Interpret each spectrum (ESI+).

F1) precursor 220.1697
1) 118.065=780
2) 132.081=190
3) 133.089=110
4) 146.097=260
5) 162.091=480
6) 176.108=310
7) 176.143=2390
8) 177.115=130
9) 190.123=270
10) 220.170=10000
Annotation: Likely formula C14H21NO ([M+H]+, ion C14H22NO+). (p = 0.98). CE 27.5.
Peaks: 220.170 = precursor; 190.123 = C12H16NO+ (loss of C2H6); 176.143 = C12H18N+ (loss of C2H4O); 176.108 = C11H14NO+ (loss of C3H8); 162.091 = C10H12NO+ (loss of C4H10); 146.097 = C10H12N+ (loss of C4H10O); 132.081 = C9H10N+ (loss of C5H12O); 118.065 = C8H8N+
Chance of each structure for C14H21NO [M+H]+: 4-(4-butylphenyl)morpholine, CCCCc1ccc(N2CCOCC2)cc1 0.14; 4-[4-(2-methylpropyl)phenyl]morpholine, CC(C)Cc1ccc(N2CCOCC2)cc1 0.05; 4-[3-(2-methylpropyl)phenyl]morpholine, CC(C)Cc1cccc(N2CCOCC2)c1 0.04; not listed 0.77

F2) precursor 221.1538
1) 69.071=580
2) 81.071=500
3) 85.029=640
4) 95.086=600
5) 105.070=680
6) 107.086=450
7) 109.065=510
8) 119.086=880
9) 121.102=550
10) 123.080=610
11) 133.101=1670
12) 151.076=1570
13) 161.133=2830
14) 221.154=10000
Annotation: The ion is C14H21O2+. (p = 0.99). CE 27.5.
Peaks: 221.154 = precursor; 161.133 = C12H17+ (loss of C2H4O2); 151.076 = C9H11O2+ (loss of C5H10); 133.101 = C10H13+ (loss of C4H8O2); 123.080 = C8H11O+ (loss of C6H10O); 121.102 = C9H13+; 119.086 = C9H11+; 109.065 = C7H9O+; 107.086 = C8H11+; 105.070 = C8H9+; 95.086 = C7H11+; 85.029 = C4H5O2+; 81.071 = C6H9+; 69.071 = C5H9+

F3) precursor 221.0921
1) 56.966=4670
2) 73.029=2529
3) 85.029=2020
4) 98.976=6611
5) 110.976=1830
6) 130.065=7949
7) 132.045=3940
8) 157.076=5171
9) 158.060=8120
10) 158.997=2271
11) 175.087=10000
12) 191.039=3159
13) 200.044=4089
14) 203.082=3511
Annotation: The ion is C11H13N2O3+. (p = 0.96). CE 27.5.
Peaks: 203.082 = C11H11N2O2+ (loss of H2O); 175.087 = C10H11N2O+ (loss of CH2O2); 158.060 = C10H8NO+ (loss of CH5NO2); 157.076 = C10H9N2+ (loss of CH2O2 + H2O); 132.045 = C8H6NO+ (loss of C3H7NO2); 130.065 = C9H8N+ (loss of C2H5NO3); 85.029 = C4H5O2+; 73.029 = C3H5O2+

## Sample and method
Organism listed for the study: Solanum nigrum
Mass spectrometer: Q Exactive
Dataset: Reference metabolome of Solanum nigrum, several tissues, redundant spectra removed
